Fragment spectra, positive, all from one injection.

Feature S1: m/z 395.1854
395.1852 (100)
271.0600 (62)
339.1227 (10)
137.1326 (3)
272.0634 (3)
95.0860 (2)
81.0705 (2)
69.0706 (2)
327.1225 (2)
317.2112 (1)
C24H27O5+; most likely C24H26O5 as [M+H]+. No structure assigned. (p = 0.76). It comes off at 2809 s.
Fragment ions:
137.1326 C10H17+
271.0600 C15H11O5+ (C9H16 lost)
339.1227 C20H19O5+ (C4H8 lost)
395.1852 precursor

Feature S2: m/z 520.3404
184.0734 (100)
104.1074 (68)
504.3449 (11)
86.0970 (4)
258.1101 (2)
Lipid: LPC 18:2 (C26H50NO7P, [M+H]+). It comes off at 2773 s.
Fragment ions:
104.1074 C5H14NO+
184.0734 C5H15NO4P+

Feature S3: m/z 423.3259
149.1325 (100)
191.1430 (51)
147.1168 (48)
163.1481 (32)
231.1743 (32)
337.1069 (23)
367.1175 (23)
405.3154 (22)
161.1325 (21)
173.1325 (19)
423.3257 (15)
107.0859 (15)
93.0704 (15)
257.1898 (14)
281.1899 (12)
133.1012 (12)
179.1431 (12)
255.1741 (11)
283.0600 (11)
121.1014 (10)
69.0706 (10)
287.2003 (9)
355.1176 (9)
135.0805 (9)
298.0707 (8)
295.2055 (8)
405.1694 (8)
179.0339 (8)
Composition C29H43O2+; not identified further. (p = 0.99). It comes off at 2762 s.
Fragment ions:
69.0706 C5H9+
93.0704 C7H9+
107.0859 C8H11+
121.1014 C9H13+
133.1012 C10H13+
135.0805 C9H11O+
147.1168 C11H15+
149.1325 C11H17+
161.1325 C12H17+
163.1481 C12H19+
173.1325 C13H17+
179.1431 C12H19O+
191.1430 C13H19O+
231.1743 C16H23O+ (C13H20O lost)
255.1741 C18H23O+ (C11H20O lost)
257.1898 C18H25O+ (C11H18O lost)
281.1899 C20H25O+ (C9H18O lost)
287.2003 C19H27O2+ (C10H16 lost)
295.2055 C21H27O+ (C8H16O lost)
405.3154 C29H41O+ (H2O lost)
423.3257 precursor

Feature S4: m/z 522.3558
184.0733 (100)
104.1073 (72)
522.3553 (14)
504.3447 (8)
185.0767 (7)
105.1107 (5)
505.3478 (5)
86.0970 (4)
Level 3: LPC 18:1 | C26H52NO7P | [M+H]+. It comes off at 2774 s.
Fragment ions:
86.0970 C5H12N+
104.1073 C5H14NO+
184.0733 C5H15NO4P+
504.3447 C26H51NO6P+ (H2O lost)
522.3553 precursor

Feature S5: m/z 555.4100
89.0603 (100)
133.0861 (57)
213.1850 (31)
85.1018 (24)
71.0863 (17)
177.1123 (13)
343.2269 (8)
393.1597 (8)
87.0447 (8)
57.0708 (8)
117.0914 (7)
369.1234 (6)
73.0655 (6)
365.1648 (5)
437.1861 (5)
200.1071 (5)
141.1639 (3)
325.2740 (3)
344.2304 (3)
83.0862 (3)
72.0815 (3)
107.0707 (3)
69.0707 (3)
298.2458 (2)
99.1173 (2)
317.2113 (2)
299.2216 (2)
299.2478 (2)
C28H59O10+; most likely C28H58O10 as [M+H]+. No structure assigned. Likely class: Organooxygen compounds. (p = 0.94). It comes off at 2771 s.
Fragment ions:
57.0708 C4H9+
71.0863 C5H11+
73.0655 C4H9O+
85.1018 C6H13+
87.0447 C4H7O2+
89.0603 C4H9O2+
117.0914 C6H13O2+
133.0861 C6H13O3+
177.1123 C8H17O4+
213.1850 C13H25O2+
Possible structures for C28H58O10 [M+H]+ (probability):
CCCCCCCCCCOCCOCCOCCOCCOCCOCCOCCOCCOCCO 52%
CC(C)CCCCCCCOCCOCCOCCOCCOCCOCCOCCOCCOCCO 6%
not listed 42%

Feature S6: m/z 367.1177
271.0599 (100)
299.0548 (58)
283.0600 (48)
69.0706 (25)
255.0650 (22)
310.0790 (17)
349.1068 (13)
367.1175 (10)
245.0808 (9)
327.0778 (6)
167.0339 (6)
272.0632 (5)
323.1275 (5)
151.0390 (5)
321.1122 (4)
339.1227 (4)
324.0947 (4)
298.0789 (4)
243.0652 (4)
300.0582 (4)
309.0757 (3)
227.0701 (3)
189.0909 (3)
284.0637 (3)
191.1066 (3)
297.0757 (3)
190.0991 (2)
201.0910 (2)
Composition C21H19O6+; not identified further. (p = 1.00). It comes off at 2812 s.
Fragment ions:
69.0706 C5H9+
151.0390 C8H7O3+
167.0339 C8H7O4+
245.0808 C14H13O4+ (C7H6O2 lost)
255.0650 C15H11O4+ (C6H8O2 lost)
271.0599 C15H11O5+ (C6H8O lost)
283.0600 C16H11O5+ (C5H8O lost)
299.0548 C16H11O6+ (C5H8 lost)
321.1122 C20H17O4+ (CH2O2 lost)
323.1275 C20H19O4+ (CO2 lost)
339.1227 C20H19O5+ (CO lost)
349.1068 C21H17O5+ (H2O lost)
367.1175 precursor

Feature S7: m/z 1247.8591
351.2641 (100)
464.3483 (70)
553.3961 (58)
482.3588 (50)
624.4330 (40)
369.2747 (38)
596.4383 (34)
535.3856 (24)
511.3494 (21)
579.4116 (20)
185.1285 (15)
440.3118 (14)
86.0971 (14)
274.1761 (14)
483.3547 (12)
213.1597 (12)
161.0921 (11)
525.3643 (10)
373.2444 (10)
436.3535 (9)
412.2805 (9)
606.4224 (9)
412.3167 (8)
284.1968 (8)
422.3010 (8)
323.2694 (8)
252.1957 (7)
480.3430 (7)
Composition C64H115N10O14+; not identified further. Likely class: Peptidomimetics. (p = 0.99). It comes off at 2782 s.
Fragment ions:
86.0971 C5H12N+
161.0921 C6H13N2O3+
185.1285 C9H17N2O2+
213.1597 C11H21N2O2+
252.1957 C15H26NO2+
274.1761 C12H24N3O4+
284.1968 C14H26N3O3+
323.2694 C19H35N2O2+
Possible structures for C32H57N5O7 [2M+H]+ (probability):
emericellamide F, CCCCCCCCC(C)C1CC(=O)NCC(=O)NC(C(C)C)C(=O)NC(CC(C)C)C(=O)NC(C)C(=O)NC(C)C(=O)O1 14%
emericellamide E, CCCCCCCCCC1OC(=O)C(C)NC(=O)C(C)NC(=O)C(CC(C)C)NC(=O)C(C(C)C)NC(=O)CNC(=O)C1C 3%
not listed 83%

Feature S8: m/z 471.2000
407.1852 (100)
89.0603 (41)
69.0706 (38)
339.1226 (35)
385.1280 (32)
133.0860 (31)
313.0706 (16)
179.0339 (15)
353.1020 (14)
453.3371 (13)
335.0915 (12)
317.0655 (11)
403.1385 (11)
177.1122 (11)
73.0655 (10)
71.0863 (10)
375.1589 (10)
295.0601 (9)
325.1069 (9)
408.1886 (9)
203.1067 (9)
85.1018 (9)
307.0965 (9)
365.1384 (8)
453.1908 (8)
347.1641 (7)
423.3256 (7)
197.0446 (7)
C26H31O8+; most likely C26H30O8 as [M+H]+. No structure assigned. (p = 0.99). It comes off at 2733 s.
Fragment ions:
69.0706 C5H9+
71.0863 C5H11+
73.0655 C4H9O+
85.1018 C6H13+
89.0603 C4H9O2+
133.0860 C6H13O3+
177.1122 C8H17O4+
179.0339 C9H7O4+
197.0446 C9H9O5+
203.1067 C13H15O2+
295.0601 C17H11O5+ (C9H20O3 lost)
307.0965 C19H15O4+ (C7H16O4 lost)
313.0706 C17H13O6+ (C9H18O2 lost)
317.0655 C16H13O7+ (C10H18O lost)
325.1069 C19H17O5+ (C7H14O3 lost)
339.1226 C20H19O5+ (C6H12O3 lost)
347.1641 C23H23O3+ (C3H8O5 lost)
353.1020 C20H17O6+ (C6H14O2 lost)
365.1384 C22H21O5+ (C4H10O3 lost)
375.1589 C24H23O4+ (C2H8O4 lost)
385.1280 C21H21O7+ (C5H10O lost)
403.1385 C21H23O8+ (C5H8 lost)
407.1852 C25H27O5+ (CH2O2 + H2O lost)
453.1908 C26H29O7+ (H2O lost)

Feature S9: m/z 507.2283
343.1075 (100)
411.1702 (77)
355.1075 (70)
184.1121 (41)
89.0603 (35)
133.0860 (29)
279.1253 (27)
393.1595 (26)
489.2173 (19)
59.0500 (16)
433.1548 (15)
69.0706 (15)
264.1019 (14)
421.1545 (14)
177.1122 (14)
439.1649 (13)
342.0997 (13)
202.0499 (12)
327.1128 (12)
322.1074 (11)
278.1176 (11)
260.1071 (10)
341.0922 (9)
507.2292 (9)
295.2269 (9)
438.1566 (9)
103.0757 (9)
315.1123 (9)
C32H31N2O4+; most likely C32H30N2O4 as [M+H]+. No structure assigned. (p = 0.94). It comes off at 2809 s.
Fragment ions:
59.0500 C3H7O+
69.0706 C5H9+
103.0757 C5H11O2+
184.1121 C13H14N+
202.0499 C11H8NO3+
260.1071 C18H14NO+
264.1019 C17H14NO2+
278.1176 C18H16NO2+
279.1253 C18H17NO2+•
315.1123 C20H15N2O2+ (C12H16O2 lost)
322.1074 C19H16NO4+ (C13H15N lost)
327.1128 C21H15N2O2+ (C11H16O2 lost)
341.0922 C21H13N2O3+ (C11H18O lost)
342.0997 C21H14N2O3+•
343.1075 C21H15N2O3+ (C11H16O lost)
355.1075 C22H15N2O3+ (C10H16O lost)
393.1595 C26H21N2O2+ (C6H10O2 lost)
411.1702 C26H23N2O3+ (C6H8O lost)
421.1545 C27H21N2O3+ (C5H10O lost)
433.1548 C28H21N2O3+ (C4H10O lost)
439.1649 C27H23N2O4+ (C5H8 lost)
489.2173 C32H29N2O3+ (H2O lost)
507.2292 precursor

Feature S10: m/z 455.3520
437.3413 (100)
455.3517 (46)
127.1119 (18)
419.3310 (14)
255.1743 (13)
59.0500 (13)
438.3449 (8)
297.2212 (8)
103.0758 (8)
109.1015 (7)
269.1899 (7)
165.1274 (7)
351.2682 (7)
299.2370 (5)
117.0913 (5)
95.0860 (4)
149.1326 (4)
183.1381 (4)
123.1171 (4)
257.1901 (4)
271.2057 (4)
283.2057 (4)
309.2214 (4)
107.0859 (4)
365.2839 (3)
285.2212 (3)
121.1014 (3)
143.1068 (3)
Composition C30H47O3+; not identified further. (p = 0.99). It comes off at 2776 s.
Fragment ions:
59.0500 C3H7O+
95.0860 C7H11+
103.0758 C5H11O2+
109.1015 C8H13+
117.0913 C6H13O2+
127.1119 C8H15O+
165.1274 C11H17O+
255.1743 C18H23O+
269.1899 C19H25O+ (C11H22O2 lost)
297.2212 C21H29O+ (C9H18O2 lost)
299.2370 C21H31O+ (C9H16O2 lost)
351.2682 C25H35O+ (C5H12O2 lost)
419.3310 C30H43O+ (2 H2O lost)
437.3413 C30H45O2+ (H2O lost)
455.3517 precursor

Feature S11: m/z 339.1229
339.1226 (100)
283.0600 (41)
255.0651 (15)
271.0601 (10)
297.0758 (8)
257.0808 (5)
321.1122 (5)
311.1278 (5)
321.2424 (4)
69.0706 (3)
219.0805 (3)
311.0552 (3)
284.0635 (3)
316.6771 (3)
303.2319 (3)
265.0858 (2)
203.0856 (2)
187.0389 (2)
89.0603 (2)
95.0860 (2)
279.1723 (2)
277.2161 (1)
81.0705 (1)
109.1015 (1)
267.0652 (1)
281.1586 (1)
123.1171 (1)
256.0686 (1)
Composition C20H19O5+; not identified further. (p = 1.00). It comes off at 2746 s.
Fragment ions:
69.0706 C5H9+
187.0389 C11H7O3+ (C9H12O2 lost)
203.0856 C16H11+ (C4H8O5 lost)
219.0805 C16H11O+ (C4H8O4 lost)
255.0651 C15H11O4+ (C5H8O lost)
257.0808 C15H13O4+ (C5H6O lost)
265.0858 C17H13O3+ (C3H6O2 lost)
271.0601 C15H11O5+ (C5H8 lost)
283.0600 C16H11O5+ (C4H8 lost)
297.0758 C17H13O5+ (C3H6 lost)
311.1278 C19H19O4+ (CO lost)
321.1122 C20H17O4+ (H2O lost)
339.1226 precursor

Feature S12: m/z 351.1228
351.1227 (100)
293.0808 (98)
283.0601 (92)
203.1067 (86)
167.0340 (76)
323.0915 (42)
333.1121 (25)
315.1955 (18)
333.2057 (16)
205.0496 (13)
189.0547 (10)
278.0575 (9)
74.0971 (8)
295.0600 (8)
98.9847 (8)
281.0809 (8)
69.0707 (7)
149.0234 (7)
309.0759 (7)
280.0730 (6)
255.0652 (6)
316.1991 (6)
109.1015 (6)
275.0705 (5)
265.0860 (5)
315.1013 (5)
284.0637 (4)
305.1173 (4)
Composition C21H19O5+; not identified further. (p = 0.99). It comes off at 2801 s.
Fragment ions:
69.0707 C5H9+
149.0234 C8H5O3+
167.0340 C8H7O4+ (C13H12O lost)
189.0547 C11H9O3+ (C10H10O2 lost)
203.1067 C13H15O2+ (C8H4O3 lost)
205.0496 C11H9O4+ (C10H10O lost)
255.0652 C15H11O4+ (C6H8O lost)
265.0860 C17H13O3+ (C4H6O2 lost)
275.0705 C18H11O3+ (C3H8O2 lost)
281.0809 C17H13O4+ (C4H6O lost)
283.0601 C16H11O5+ (C5H8 lost)
293.0808 C18H13O4+ (C3H6O lost)
295.0600 C17H11O5+ (C4H8 lost)
305.1173 C20H17O3+ (CH2O2 lost)
309.0759 C18H13O5+ (C3H6 lost)
315.1013 C21H15O3+ (2 H2O lost)
323.0915 C19H15O5+ (C2H4 lost)
333.1121 C21H17O4+ (H2O lost)
351.1227 precursor

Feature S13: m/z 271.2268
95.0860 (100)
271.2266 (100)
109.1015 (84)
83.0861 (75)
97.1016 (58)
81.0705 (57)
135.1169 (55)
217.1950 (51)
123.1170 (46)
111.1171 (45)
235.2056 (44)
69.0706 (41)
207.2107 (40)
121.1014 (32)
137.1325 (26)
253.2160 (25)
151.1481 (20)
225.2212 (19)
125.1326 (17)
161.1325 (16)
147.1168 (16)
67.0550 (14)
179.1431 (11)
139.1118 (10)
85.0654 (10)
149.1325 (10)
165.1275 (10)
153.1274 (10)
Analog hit: FA 16:1 | [M+H]+ | delta +15.9949 | +O. Formula C16H30O3, [M+H]+. The scaffold is a hypothesis. It comes off at 2790 s.
Fragment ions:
67.0550 C5H7+
69.0706 C5H9+
81.0705 C6H9+ (C10H22O3 lost)
83.0861 C6H11+ (C10H20O3 lost)
85.0654 C5H9O+ (C11H22O2 lost)
95.0860 C7H11+ (C9H20O3 lost)
97.1016 C7H13+ (C9H18O3 lost)
109.1015 C8H13+ (C8H18O3 lost)
111.1171 C8H15+ (C8H16O3 lost)
121.1014 C9H13+ (C7H18O3 lost)
123.1170 C9H15+ (C7H16O3 lost)
125.1326 C9H17+ (C7H14O3 lost)
135.1169 C10H15+ (C6H16O3 lost)
137.1325 C10H17+ (C6H14O3 lost)
139.1118 C9H15O+ (C7H16O2 lost)
149.1325 C11H17+ (C5H14O3 lost)
151.1481 C11H19+ (C5H12O3 lost)
153.1274 C10H17O+ (C6H14O2 lost)
235.2056 C16H27O+ (2 H2O lost)
253.2160 C16H29O2+ (H2O lost)
271.2266 precursor

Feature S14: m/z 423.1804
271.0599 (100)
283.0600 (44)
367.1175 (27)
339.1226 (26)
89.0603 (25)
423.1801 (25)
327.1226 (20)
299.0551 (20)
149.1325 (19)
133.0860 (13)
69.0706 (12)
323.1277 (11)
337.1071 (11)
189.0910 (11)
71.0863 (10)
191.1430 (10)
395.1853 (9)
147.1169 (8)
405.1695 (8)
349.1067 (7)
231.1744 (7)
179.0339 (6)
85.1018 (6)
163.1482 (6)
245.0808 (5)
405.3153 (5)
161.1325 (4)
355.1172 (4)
Composition C25H27O6+; not identified further. (p = 0.99). It comes off at 2813 s.
Fragment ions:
69.0706 C5H9+
71.0863 C5H11+
85.1018 C6H13+
147.1169 C11H15+
149.1325 C11H17+
161.1325 C12H17+
163.1482 C12H19+
179.0339 C9H7O4+
189.0910 C12H13O2+
191.1430 C13H19O+
245.0808 C14H13O4+ (C11H14O2 lost)
271.0599 C15H11O5+ (C10H16O lost)
283.0600 C16H11O5+ (C9H16O lost)
299.0551 C16H11O6+ (C9H16 lost)
323.1277 C20H19O4+ (C5H8O2 lost)
327.1226 C19H19O5+ (C6H8O lost)
337.1071 C20H17O5+ (C5H10O lost)
339.1226 C20H19O5+ (C5H8O lost)
349.1067 C21H17O5+ (C4H10O lost)
355.1172 C20H19O6+ (C5H8 lost)
367.1175 C21H19O6+ (C4H8 lost)
395.1853 C24H27O5+ (CO lost)
405.1695 C25H25O5+ (H2O lost)
423.1801 precursor

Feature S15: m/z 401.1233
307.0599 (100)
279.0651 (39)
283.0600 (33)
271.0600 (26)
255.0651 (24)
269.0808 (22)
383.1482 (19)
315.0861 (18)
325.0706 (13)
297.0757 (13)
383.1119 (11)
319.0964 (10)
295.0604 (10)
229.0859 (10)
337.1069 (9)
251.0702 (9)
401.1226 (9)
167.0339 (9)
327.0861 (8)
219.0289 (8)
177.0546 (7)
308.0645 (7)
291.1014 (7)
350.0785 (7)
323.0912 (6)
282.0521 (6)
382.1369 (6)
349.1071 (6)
Composition C21H21O8+; not identified further. (p = 0.98). It comes off at 2787 s.
Fragment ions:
167.0339 C8H7O4+
177.0546 C10H9O3+
219.0289 C11H7O5+ (C10H14O3 lost)
229.0859 C14H13O3+ (C7H8O5 lost)
251.0702 C16H11O3+ (C5H10O5 lost)
255.0651 C15H11O4+ (C6H10O4 lost)
269.0808 C16H13O4+ (C5H8O4 lost)
271.0600 C15H11O5+ (C6H10O3 lost)
279.0651 C17H11O4+ (C4H10O4 lost)
283.0600 C16H11O5+ (C5H10O3 lost)
291.1014 C19H15O3+ (C2H6O5 lost)
295.0604 C17H11O5+ (C4H10O3 lost)
297.0757 C17H13O5+ (C4H8O3 lost)
307.0599 C18H11O5+ (C3H10O3 lost)
315.0861 C17H15O6+ (C4H6O2 lost)
319.0964 C20H15O4+ (CH6O4 lost)
323.0912 C19H15O5+ (C2H6O3 lost)
325.0706 C18H13O6+ (C3H8O2 lost)
327.0861 C18H15O6+ (C3H6O2 lost)
337.1069 C20H17O5+ (CH2O2 + H2O lost)
383.1119 C21H19O7+ (H2O lost)
401.1226 precursor

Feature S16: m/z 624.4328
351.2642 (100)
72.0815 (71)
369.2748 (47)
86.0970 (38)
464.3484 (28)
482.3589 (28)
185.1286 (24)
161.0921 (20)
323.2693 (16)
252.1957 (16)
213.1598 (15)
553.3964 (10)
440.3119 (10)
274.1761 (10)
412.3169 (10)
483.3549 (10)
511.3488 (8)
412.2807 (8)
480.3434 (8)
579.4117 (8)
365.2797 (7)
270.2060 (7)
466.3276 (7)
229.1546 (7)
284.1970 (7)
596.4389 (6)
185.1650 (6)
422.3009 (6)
Composition C32H58N5O7+; not identified further. Likely class: Peptidomimetics. (p = 1.00). It comes off at 2783 s.
Fragment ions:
72.0815 C4H10N+
86.0970 C5H12N+
161.0921 C6H13N2O3+
185.1286 C9H17N2O2+
185.1650 C10H21N2O+
213.1598 C11H21N2O2+
229.1546 C11H21N2O3+
252.1957 C15H26NO2+
274.1761 C12H24N3O4+
284.1970 C14H26N3O3+
323.2693 C19H35N2O2+
351.2642 C20H35N2O3+
369.2748 C20H37N2O4+
412.2807 C21H38N3O5+
412.3169 C22H42N3O4+
422.3009 C23H40N3O4+
440.3119 C23H42N3O5+ (C9H16N2O2 lost)
464.3484 C26H46N3O4+ (C6H12N2O3 lost)
466.3276 C25H44N3O5+ (C7H14N2O2 lost)
480.3434 C26H46N3O5+ (C6H12N2O2 lost)
482.3589 C26H48N3O5+ (C6H10N2O2 lost)
483.3549 C25H47N4O5+ (C7H11NO2 lost)
511.3488 C26H47N4O6+ (C6H11NO lost)
553.3964 C29H53N4O6+ (C3H5NO lost)
579.4117 C31H55N4O6+ (CH3NO lost)
596.4389 C31H58N5O6+ (CO lost)

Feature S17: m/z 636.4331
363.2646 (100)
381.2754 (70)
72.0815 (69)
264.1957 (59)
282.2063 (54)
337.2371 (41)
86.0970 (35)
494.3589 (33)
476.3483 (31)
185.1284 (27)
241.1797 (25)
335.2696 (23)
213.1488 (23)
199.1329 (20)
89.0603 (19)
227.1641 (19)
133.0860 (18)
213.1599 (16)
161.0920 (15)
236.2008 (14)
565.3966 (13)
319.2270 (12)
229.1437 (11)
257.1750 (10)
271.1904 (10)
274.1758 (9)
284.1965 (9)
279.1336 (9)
C33H58N5O7+; most likely C33H57N5O7 as [M+H]+. No structure assigned. Likely class: Peptidomimetics. (p = 0.97). It comes off at 2745 s.
Fragment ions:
72.0815 C4H10N+
86.0970 C5H12N+
161.0920 C6H13N2O3+
185.1284 C9H17N2O2+
199.1329 C11H19O3+
213.1488 C12H21O3+
213.1599 C11H21N2O2+
227.1641 C13H23O3+
229.1437 C12H21O4+
236.2008 C15H26NO+
241.1797 C14H25O3+
257.1750 C14H25O4+
264.1957 C16H26NO2+
271.1904 C15H27O4+
274.1758 C12H24N3O4+
282.2063 C16H28NO3+
284.1965 C14H26N3O3+
319.2270 C20H31O3+
335.2696 C20H35N2O2+
363.2646 C21H35N2O3+
381.2754 C21H37N2O4+
476.3483 C27H46N3O4+ (C6H12N2O3 lost)
494.3589 C27H48N3O5+ (C6H10N2O2 lost)
565.3966 C30H53N4O6+ (C3H5NO lost)

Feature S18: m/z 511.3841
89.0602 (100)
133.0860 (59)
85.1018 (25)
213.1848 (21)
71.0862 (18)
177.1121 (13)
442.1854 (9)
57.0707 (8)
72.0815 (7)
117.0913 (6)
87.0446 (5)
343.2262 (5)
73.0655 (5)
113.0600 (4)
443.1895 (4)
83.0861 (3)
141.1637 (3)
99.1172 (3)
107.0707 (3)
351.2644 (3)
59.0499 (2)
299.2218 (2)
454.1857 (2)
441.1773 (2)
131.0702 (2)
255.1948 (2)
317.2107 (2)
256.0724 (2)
C26H55O9+; most likely C26H54O9 as [M+H]+. No structure assigned. Likely class: Organooxygen compounds. (p = 0.92). It comes off at 2783 s.
Fragment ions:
57.0707 C4H9+
71.0862 C5H11+
73.0655 C4H9O+
85.1018 C6H13+
87.0446 C4H7O2+
89.0602 C4H9O2+
113.0600 C6H9O2+
117.0913 C6H13O2+
133.0860 C6H13O3+
177.1121 C8H17O4+
213.1848 C13H25O2+
Possible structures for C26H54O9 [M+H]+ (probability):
CCCCCCCCCCOCCOCCOCCOCCOCCOCCOCCOCCO 26%
not listed 74%

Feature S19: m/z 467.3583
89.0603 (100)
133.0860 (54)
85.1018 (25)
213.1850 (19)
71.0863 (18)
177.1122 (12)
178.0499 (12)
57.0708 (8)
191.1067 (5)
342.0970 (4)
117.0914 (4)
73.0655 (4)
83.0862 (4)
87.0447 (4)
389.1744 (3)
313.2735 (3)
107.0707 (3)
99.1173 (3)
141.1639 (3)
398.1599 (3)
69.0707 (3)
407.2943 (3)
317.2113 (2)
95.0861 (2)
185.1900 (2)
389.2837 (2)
C24H51O8+; most likely C24H50O8 as [M+H]+. No structure assigned. Likely class: Organooxygen compounds. (p = 0.95). It comes off at 2800 s.
Fragment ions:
57.0708 C4H9+
71.0863 C5H11+
73.0655 C4H9O+
85.1018 C6H13+
89.0603 C4H9O2+
117.0914 C6H13O2+
133.0860 C6H13O3+
177.1122 C8H17O4+
191.1067 C12H15O2+
213.1850 C13H25O2+
Possible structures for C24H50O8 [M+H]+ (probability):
CCCCCCCCCCOCCOCCOCCOCCOCCOCCOCCO 47%
not listed 53%

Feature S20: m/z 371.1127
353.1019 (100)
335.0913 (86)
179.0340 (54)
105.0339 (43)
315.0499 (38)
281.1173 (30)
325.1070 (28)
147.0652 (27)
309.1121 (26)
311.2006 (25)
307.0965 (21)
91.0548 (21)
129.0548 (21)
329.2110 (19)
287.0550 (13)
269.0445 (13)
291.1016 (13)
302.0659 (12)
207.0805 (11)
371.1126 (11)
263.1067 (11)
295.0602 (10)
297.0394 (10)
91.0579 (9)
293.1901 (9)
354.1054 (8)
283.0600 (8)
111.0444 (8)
Composition C20H19O7+; not identified further. (p = 0.99). It comes off at 2803 s.
Fragment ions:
91.0548 C7H7+
105.0339 C7H5O+
111.0444 C6H7O2+
129.0548 C6H9O3+
147.0652 C6H11O4+
179.0340 C9H7O4+ (C11H12O3 lost)
207.0805 C15H11O+ (C5H8O6 lost)
263.1067 C18H15O2+ (C2H4O5 lost)
269.0445 C15H9O5+ (C5H10O2 lost)
281.1173 C18H17O3+ (C2H2O4 lost)
283.0600 C16H11O5+ (C4H8O2 lost)
287.0550 C15H11O6+ (C5H8O lost)
291.1016 C19H15O3+ (CH4O4 lost)
295.0602 C17H11O5+ (C3H8O2 lost)
297.0394 C16H9O6+ (C4H10O lost)
307.0965 C19H15O4+ (CH2O2 + H2O lost)
309.1121 C19H17O4+ (CH2O3 lost)
315.0499 C16H11O7+ (C4H8 lost)
325.1070 C19H17O5+ (CH2O2 lost)
335.0913 C20H15O5+ (2 H2O lost)
353.1019 C20H17O6+ (H2O lost)
371.1126 precursor

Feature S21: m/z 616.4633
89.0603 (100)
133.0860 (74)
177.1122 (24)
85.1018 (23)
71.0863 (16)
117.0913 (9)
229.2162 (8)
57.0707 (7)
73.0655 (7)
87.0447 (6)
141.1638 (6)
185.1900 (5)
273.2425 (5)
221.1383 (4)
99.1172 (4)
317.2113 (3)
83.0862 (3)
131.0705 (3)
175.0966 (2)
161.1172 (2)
Level 3: related to the [M+NH4]+ ion of Polidocanol, CCCCCCCCCCCCOCCOCCOCCOCCOCCOCCOCCOCCOCCO, with +O (+15.9949 Da). Formula C30H62O11, [M+NH4]+. Likely change: an extra oxygen (hydroxylated or oxidized form). Treat the relationship as a lead only. It comes off at 2765 s.
Fragment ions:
57.0707 C4H9+
71.0863 C5H11+
73.0655 C4H9O+
83.0862 C6H11+
85.1018 C6H13+
87.0447 C4H7O2+
89.0603 C4H9O2+
99.1172 C7H15+
117.0913 C6H13O2+
131.0705 C6H11O3+
133.0860 C6H13O3+
161.1172 C8H17O3+
175.0966 C8H15O4+
177.1122 C8H17O4+
185.1900 C12H25O+
221.1383 C10H21O5+
229.2162 C14H29O2+
273.2425 C16H33O3+

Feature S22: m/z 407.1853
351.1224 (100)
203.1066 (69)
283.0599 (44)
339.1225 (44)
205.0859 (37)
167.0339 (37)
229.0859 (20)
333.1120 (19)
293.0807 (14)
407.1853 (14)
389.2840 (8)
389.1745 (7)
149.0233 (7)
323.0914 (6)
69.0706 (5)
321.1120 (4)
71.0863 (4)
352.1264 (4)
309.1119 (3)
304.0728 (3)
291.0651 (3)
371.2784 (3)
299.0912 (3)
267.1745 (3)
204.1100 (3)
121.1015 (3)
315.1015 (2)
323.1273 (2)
C25H27O5+; most likely C25H26O5 as [M+H]+. No structure assigned. (p = 0.93). It comes off at 2782 s.
Fragment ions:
69.0706 C5H9+
71.0863 C5H11+
149.0233 C8H5O3+
167.0339 C8H7O4+
203.1066 C13H15O2+
205.0859 C12H13O3+
229.0859 C14H13O3+ (C11H14O2 lost)
283.0599 C16H11O5+ (C9H16 lost)
293.0807 C18H13O4+ (C7H14O lost)
321.1120 C20H17O4+ (C5H10O lost)
323.0914 C19H15O5+ (C6H12 lost)
333.1120 C21H17O4+ (C4H10O lost)
339.1225 C20H19O5+ (C5H8 lost)
351.1224 C21H19O5+ (C4H8 lost)
389.1745 C25H25O4+ (H2O lost)
407.1853 precursor

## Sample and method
Source: Aspergillus nidulans
Instrument: Q Exactive
Study design: Aspergillus nidulans wild type is compared with a strain in which the histone deacetylase RpdA is knocked down, to see how HDAC loss changes the secondary metabolome. Three biological replicates of each strain were extracted with organic solvent.
Preparation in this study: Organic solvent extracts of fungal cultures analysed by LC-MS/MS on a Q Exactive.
Genotype: wild type
Strain: FGSC A4
Extract: organic solvent extract
Title: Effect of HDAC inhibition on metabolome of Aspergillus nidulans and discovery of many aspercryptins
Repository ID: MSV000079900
